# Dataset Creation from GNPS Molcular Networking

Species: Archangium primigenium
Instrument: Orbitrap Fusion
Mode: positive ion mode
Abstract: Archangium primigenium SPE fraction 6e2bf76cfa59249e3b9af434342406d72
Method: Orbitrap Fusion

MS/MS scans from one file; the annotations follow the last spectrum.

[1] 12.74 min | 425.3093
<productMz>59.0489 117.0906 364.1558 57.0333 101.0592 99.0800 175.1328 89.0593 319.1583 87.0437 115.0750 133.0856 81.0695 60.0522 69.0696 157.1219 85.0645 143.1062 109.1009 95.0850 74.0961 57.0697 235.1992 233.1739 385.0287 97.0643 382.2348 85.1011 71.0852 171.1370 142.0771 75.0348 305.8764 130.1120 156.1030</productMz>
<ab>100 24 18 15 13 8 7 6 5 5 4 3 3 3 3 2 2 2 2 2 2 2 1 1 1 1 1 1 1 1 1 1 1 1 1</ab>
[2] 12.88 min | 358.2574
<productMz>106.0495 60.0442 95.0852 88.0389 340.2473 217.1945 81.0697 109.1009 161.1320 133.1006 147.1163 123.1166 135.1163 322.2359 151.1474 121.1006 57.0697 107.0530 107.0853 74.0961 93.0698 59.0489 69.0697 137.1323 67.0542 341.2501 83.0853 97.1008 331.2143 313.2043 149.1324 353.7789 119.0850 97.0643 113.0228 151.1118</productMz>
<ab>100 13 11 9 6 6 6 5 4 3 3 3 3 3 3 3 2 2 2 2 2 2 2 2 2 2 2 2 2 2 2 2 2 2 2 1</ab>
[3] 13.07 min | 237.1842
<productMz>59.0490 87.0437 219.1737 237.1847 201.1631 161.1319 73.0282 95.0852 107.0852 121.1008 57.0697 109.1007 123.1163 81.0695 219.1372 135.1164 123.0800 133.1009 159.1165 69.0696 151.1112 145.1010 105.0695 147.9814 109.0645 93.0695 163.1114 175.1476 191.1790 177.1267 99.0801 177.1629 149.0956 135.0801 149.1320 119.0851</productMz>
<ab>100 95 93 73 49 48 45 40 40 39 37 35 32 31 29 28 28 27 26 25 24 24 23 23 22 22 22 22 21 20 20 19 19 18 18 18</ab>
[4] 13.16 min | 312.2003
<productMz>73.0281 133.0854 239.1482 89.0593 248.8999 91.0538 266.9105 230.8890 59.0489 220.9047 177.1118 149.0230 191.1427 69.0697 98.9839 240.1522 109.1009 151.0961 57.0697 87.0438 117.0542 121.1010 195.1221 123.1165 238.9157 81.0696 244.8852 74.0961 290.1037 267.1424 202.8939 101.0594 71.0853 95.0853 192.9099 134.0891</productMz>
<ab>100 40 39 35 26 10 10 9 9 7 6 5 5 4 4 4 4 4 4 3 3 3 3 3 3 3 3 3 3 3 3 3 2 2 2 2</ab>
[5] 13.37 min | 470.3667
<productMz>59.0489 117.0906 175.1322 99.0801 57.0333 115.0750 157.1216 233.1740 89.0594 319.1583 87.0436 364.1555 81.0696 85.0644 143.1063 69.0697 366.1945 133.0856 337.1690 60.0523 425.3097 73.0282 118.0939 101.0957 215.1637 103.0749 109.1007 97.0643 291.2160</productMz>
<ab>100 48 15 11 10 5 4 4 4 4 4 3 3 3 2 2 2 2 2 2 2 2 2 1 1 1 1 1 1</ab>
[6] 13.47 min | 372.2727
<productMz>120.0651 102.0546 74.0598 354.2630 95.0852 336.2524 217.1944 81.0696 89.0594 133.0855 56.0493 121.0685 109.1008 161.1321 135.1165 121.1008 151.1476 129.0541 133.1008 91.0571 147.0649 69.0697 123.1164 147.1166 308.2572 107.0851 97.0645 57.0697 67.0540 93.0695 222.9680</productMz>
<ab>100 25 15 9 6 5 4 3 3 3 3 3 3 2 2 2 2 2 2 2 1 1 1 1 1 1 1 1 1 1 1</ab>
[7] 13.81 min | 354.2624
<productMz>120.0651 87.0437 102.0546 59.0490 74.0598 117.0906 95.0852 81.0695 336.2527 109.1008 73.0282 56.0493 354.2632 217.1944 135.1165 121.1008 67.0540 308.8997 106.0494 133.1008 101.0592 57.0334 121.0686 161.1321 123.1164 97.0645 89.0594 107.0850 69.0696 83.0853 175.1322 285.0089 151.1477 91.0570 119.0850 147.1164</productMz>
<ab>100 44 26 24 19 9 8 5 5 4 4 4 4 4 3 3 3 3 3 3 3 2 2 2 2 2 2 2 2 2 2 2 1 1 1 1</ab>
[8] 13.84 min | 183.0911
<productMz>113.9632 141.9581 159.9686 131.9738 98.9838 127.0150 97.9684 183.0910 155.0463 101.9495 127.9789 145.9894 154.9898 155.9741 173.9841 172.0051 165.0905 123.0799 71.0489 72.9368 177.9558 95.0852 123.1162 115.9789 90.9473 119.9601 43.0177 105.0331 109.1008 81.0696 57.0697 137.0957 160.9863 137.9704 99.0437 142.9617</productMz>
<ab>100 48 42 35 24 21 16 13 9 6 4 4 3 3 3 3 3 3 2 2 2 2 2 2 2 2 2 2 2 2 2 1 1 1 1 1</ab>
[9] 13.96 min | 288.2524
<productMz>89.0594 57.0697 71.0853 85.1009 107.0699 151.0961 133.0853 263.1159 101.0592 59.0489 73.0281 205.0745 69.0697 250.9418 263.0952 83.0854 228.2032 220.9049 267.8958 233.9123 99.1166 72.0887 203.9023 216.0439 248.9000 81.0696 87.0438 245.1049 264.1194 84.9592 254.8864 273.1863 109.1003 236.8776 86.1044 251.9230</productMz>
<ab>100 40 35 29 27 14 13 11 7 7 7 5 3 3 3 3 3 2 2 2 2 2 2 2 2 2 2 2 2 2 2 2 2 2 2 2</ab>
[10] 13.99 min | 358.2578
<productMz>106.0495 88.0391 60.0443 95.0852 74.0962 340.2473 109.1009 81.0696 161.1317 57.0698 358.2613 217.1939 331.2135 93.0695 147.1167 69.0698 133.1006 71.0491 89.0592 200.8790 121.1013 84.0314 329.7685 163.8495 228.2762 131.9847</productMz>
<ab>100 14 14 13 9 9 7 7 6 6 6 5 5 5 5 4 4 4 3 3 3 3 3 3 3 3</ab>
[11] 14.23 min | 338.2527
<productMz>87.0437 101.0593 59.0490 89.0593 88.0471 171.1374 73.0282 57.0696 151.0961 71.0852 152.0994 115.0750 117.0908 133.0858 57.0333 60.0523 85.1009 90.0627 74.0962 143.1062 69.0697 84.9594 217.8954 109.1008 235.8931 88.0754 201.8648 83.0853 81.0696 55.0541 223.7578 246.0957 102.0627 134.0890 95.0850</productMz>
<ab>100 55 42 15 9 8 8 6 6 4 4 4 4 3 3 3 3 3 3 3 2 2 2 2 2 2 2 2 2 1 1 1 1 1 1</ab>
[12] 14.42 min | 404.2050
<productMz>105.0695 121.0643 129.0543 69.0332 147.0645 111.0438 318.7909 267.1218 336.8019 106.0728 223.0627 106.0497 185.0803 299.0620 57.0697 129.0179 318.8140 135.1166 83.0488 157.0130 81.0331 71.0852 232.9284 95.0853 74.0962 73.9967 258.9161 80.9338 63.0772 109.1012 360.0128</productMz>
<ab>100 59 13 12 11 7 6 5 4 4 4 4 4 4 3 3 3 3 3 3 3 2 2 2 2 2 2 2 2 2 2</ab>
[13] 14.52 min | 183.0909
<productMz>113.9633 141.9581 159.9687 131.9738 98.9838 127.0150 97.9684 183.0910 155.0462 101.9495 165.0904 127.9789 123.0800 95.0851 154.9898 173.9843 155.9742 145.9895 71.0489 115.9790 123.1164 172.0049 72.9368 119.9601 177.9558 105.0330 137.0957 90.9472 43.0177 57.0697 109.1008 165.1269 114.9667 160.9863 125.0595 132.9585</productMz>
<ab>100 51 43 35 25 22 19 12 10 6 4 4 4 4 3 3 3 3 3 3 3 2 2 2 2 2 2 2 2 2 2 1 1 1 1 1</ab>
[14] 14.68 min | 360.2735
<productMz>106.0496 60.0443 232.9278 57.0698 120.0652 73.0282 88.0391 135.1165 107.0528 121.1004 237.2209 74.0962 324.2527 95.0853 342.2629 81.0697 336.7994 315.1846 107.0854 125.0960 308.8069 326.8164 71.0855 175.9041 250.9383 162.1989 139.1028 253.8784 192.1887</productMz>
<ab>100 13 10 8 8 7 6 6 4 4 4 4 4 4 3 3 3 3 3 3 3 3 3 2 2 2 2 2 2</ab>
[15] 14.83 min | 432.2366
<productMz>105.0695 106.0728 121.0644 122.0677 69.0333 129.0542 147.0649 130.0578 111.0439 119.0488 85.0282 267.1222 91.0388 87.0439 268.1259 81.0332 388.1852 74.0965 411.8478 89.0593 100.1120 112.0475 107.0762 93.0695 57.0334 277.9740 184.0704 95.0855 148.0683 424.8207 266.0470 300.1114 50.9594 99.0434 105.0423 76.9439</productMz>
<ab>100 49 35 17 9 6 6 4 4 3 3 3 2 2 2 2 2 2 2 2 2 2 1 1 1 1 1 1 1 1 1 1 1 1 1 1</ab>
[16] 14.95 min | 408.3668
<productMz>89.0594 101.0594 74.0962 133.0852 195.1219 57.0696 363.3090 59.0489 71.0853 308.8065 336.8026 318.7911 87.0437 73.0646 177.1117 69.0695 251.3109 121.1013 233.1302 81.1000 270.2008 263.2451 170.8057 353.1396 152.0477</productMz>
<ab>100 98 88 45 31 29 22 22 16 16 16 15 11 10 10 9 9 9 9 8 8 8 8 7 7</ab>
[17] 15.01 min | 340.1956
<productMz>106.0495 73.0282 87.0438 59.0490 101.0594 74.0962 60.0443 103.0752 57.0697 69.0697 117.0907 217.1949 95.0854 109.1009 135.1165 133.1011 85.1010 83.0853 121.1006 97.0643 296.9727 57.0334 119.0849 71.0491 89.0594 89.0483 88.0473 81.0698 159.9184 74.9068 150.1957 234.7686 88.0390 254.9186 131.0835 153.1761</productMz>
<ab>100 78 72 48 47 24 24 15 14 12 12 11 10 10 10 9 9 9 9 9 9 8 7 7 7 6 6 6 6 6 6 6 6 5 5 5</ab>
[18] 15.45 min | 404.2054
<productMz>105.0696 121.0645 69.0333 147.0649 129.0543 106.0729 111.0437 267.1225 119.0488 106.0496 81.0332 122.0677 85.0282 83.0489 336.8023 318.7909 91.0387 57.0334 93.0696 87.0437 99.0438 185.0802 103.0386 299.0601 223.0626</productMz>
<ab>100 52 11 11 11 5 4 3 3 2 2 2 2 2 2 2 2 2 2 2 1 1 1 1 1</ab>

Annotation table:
1 (425.3093): Level 3: C21H44O8 | [M+H]+ | PPG (7) or isomer | CC(O)COC(C)COC(C)COC(C)COC(C)COC(C)COC(C)CO. Compound class: Organic oxygen compounds / Organooxygen compounds.
Fragment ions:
57.0333 C3H5O+
59.0489 C3H7O+
89.0593 C4H9O2+
99.0800 C6H11O+
115.0750 C6H11O2+
117.0906 C6H13O2+
175.1328 C9H19O3+
233.1739 C12H25O4+
2 (358.2574): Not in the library, but it fragments like 3-hydroxytetradecanoyl serine (CCCCCCCCCCCC(O)CC(=O)NC(CO)C(=O)O) offset by +26.0157 = +C2H2. Formula C19H35NO5, [M+H]+. Most simply C2H2 more (two carbons and a double bond), position undetermined. The formula is firmer than the structure.
Fragment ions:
57.0697 C4H9+
60.0442 C2H6NO+
67.0542 C5H7+
69.0697 C5H9+
81.0697 C6H9+
83.0853 C6H11+
88.0389 C3H6NO2+
93.0698 C7H9+
95.0852 C7H11+
97.0643 C6H9O+
97.1008 C7H13+
106.0495 C3H8NO3+
107.0853 C8H11+
109.1009 C8H13+
119.0850 C9H11+
121.1006 C9H13+
123.1166 C9H15+
135.1163 C10H15+
137.1323 C10H17+
147.1163 C11H15+
149.1324 C11H17+
151.1118 C10H15O+
161.1320 C12H17+
217.1945 C16H25+
322.2359 C19H32NO3+ (loss of 2 H2O)
340.2473 C19H34NO4+ (loss of H2O)
3 (237.1842): Ion C15H25O2+, likely [M+H]+ of C15H24O2; structure open.
Fragment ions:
57.0697 C4H9+
59.0490 C3H7O+
69.0696 C5H9+
73.0282 C3H5O2+
81.0695 C6H9+
87.0437 C4H7O2+
93.0695 C7H9+
95.0852 C7H11+
99.0801 C6H11O+
105.0695 C8H9+
107.0852 C8H11+
109.0645 C7H9O+
109.1007 C8H13+
119.0851 C9H11+
121.1008 C9H13+
123.0800 C8H11O+
123.1163 C9H15+
135.0801 C9H11O+
135.1164 C10H15+
149.0956 C10H13O+ (loss of C5H12O)
149.1320 C11H17+ (loss of C4H8O2)
151.1112 C10H15O+ (loss of C5H10O)
159.1165 C12H15+ (loss of C3H10O2)
161.1319 C12H17+ (loss of C3H8O2)
163.1114 C11H15O+ (loss of C4H10O)
175.1476 C13H19+ (loss of C2H6O2)
177.1267 C12H17O+ (loss of C3H8O)
177.1629 C13H21+ (loss of C2H4O2)
191.1790 C14H23+ (loss of CH2O2)
201.1631 C15H21+ (loss of 2 H2O)
219.1737 C15H23O+ (loss of H2O)
237.1847 C15H25O2+ (precursor)
4 (312.2003): Ion C13H30NO7+, likely [M+NH4]+ of C13H26O7; structure open.
Fragment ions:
59.0489 C3H7O+
69.0697 C5H9+
73.0281 C3H5O2+
89.0593 C4H9O2+
91.0538 C7H7+
177.1118 C8H17O4+
239.1482 C10H23O6+ (loss of C3H7NO)
5 (470.3667): Ion C23H52NO8+, likely [M+NH4]+ of C23H48O8; structure open. Class: Organooxygen compounds.
Structure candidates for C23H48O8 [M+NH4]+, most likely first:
CCOCC(C)OCC(C)OCC(C)OCC(C)OCC(C)OCC(C)OCC(C)O, p=0.19
CCOC(C)COC(C)COC(C)COC(C)COC(C)COC(C)COC(C)CO, p=0.18
not listed, p=0.63
Fragment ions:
57.0333 C3H5O+
59.0489 C3H7O+
89.0594 C4H9O2+
99.0801 C6H11O+
115.0750 C6H11O2+
117.0906 C6H13O2+
157.1216 C9H17O2+
175.1322 C9H19O3+
233.1740 C12H25O4+
6 (372.2727): Level 3: related to the [M+H]+ ion of 3-hydroxytetradecanoyl threonine, CCCCCCCCCCCC(O)CC(=O)NC(C(=O)O)C(C)O, with +C2H2 (+26.0157 Da). Ion C20H38NO5+, neutral C20H37NO5. Probably C2H2 more (two carbons and a double bond); the site is not known.
Fragment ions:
56.0493 C3H6N+
57.0697 C4H9+
67.0540 C5H7+
69.0697 C5H9+
74.0598 C3H8NO+
81.0696 C6H9+
93.0695 C7H9+
95.0852 C7H11+
97.0645 C6H9O+
102.0546 C4H8NO2+
107.0851 C8H11+
109.1008 C8H13+
120.0651 C4H10NO3+
121.1008 C9H13+
123.1164 C9H15+
135.1165 C10H15+
147.1166 C11H15+
161.1321 C12H17+
308.2572 C19H34NO2+ (loss of CH2O2 + H2O)
336.2524 C20H34NO3+ (loss of 2 H2O)
354.2630 C20H36NO4+ (loss of H2O)
7 (354.2624): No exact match. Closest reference: FA 14:1 amide of homoserine ([M+H]+ 328.2482), shifted by +26.0157 (+C2H2). That gives C20H35NO4 ([M+H]+). Treat the relationship as a lead only.
Fragment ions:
56.0493 C3H6N+
67.0540 C5H7+
69.0696 C5H9+
74.0598 C3H8NO+
81.0695 C6H9+
83.0853 C6H11+
95.0852 C7H11+
97.0645 C6H9O+
102.0546 C4H8NO2+
107.0850 C8H11+
109.1008 C8H13+
119.0850 C9H11+
120.0651 C4H10NO3+
121.1008 C9H13+
123.1164 C9H15+
135.1165 C10H15+
147.1164 C11H15+
161.1321 C12H17+
217.1944 C16H25+
336.2527 C20H34NO3+ (loss of H2O)
354.2632 C20H36NO4+ (precursor)
8 (183.0911): Unknown.
9 (288.2524): The ion is C16H34NO3+.
Fragment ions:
57.0697 C4H9+
59.0489 C3H7O+
71.0853 C5H11+
73.0281 C3H5O2+
85.1009 C6H13+
101.0592 C5H9O2+
107.0699 C4H11O3+
10 (358.2578): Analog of 3-hydroxyhexadecanoyl serine (CCCCCCCCCCCCCC(O)CC(=O)NC(CO)C(=O)O); mass difference -2.0157, -H2. That gives C19H35NO5 ([M+H]+). Reads as two fewer hydrogens (one more ring or double bond). The scaffold is a hypothesis.
Fragment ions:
57.0698 C4H9+
60.0443 C2H6NO+
69.0698 C5H9+
81.0696 C6H9+
88.0391 C3H6NO2+
93.0695 C7H9+
95.0852 C7H11+
106.0495 C3H8NO3+
109.1009 C8H13+
121.1013 C9H13+
147.1167 C11H15+
161.1317 C12H17+
217.1939 C16H25+
340.2473 C19H34NO4+ (loss of H2O)
358.2613 C19H36NO5+ (precursor)
11 (338.2527): Ion C16H36NO6+, likely [M+NH4]+ of C16H32O6; structure open.
Fragment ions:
57.0696 C4H9+
59.0490 C3H7O+
73.0282 C3H5O2+
87.0437 C4H7O2+
89.0593 C4H9O2+
101.0593 C5H9O2+
151.0961 C6H15O4+
171.1374 C10H19O2+
12 (404.2050): Ion C22H30NO6+, likely [M+NH4]+ of C22H26O6; structure open. Confidence 0.94.
Structure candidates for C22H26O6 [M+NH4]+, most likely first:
Cc1ccc(C2OC3COC(c4ccc(C)cc4)OC3C(C(O)CO)O2)cc1, p=0.28
Cc1ccc(C2OCC(C(O)C(O)C3COC(c4ccc(C)cc4)O3)O2)cc1, p=0.09
Cc1ccccc1C1OC2COC(c3ccccc3C)OC2C(C(O)CO)O1, p=0.04
Cc1ccc(C2OCC(C3OC(c4ccc(C)cc4)OC3C(O)CO)O2)cc1, p=0.03
not listed, p=0.56
Fragment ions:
69.0332 C4H5O+
105.0695 C8H9+
111.0438 C6H7O2+
121.0643 C8H9O+
129.0543 C6H9O3+
147.0645 C6H11O4+
267.1218 C14H19O5+
13 (183.0909): Unassigned.
14 (360.2735): Ion C19H38NO5+, likely [M+H]+ of C19H37NO5; structure open. Confidence 0.98.
Fragment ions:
57.0698 C4H9+
60.0443 C2H6NO+
73.0282 C3H5O2+
74.0962 C4H12N+
88.0391 C3H6NO2+
95.0853 C7H11+
106.0496 C3H8NO3+
120.0652 C4H10NO3+
121.1004 C9H13+
135.1165 C10H15+
237.2209 C16H29O+
324.2527 C19H34NO3+ (loss of 2 H2O)
15 (432.2366): Ion C24H34NO6+, likely [M+NH4]+ of C24H30O6; structure open. Confidence 0.95.
Fragment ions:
69.0333 C4H5O+
105.0695 C8H9+
121.0644 C8H9O+
129.0542 C6H9O3+
147.0649 C6H11O4+
16 (408.3668): The ion is C22H50NO5+. Confidence 0.92.
Fragment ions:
57.0696 C4H9+
59.0489 C3H7O+
69.0695 C5H9+
71.0853 C5H11+
73.0646 C4H9O+
87.0437 C4H7O2+
101.0594 C5H9O2+
121.1013 C9H13+
195.1219 C8H19O5+
363.3090 C20H43O5+ (loss of C2H7N)
17 (340.1956): The ion is C14H30NO8+. Confidence 0.97.
Fragment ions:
57.0334 C3H5O+
57.0697 C4H9+
59.0490 C3H7O+
69.0697 C5H9+
71.0491 C4H7O+
73.0282 C3H5O2+
81.0698 C6H9+
83.0853 C6H11+
85.1010 C6H13+
87.0438 C4H7O2+
89.0594 C4H9O2+
95.0854 C7H11+
97.0643 C6H9O+
101.0594 C5H9O2+
103.0752 C5H11O2+
109.1009 C8H13+
117.0907 C6H13O2+
119.0849 C9H11+
121.1006 C9H13+
135.1165 C10H15+
18 (404.2054): Ion C22H30NO6+, likely [M+NH4]+ of C22H26O6; structure open.
Structure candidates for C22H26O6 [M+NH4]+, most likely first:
Cc1ccc(C2OC3COC(c4ccc(C)cc4)OC3C(C(O)CO)O2)cc1, p=0.29
Cc1ccc(C2OCC(C(O)C(O)C3COC(c4ccc(C)cc4)O3)O2)cc1, p=0.09
Cc1ccccc1C1OC2COC(c3ccccc3C)OC2C(C(O)CO)O1, p=0.04
Cc1ccc(C2OCC(C3OC(c4ccc(C)cc4)OC3C(O)CO)O2)cc1, p=0.03
not listed, p=0.55
Fragment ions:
69.0333 C4H5O+
105.0696 C8H9+
111.0437 C6H7O2+
121.0645 C8H9O+
129.0543 C6H9O3+
147.0649 C6H11O4+
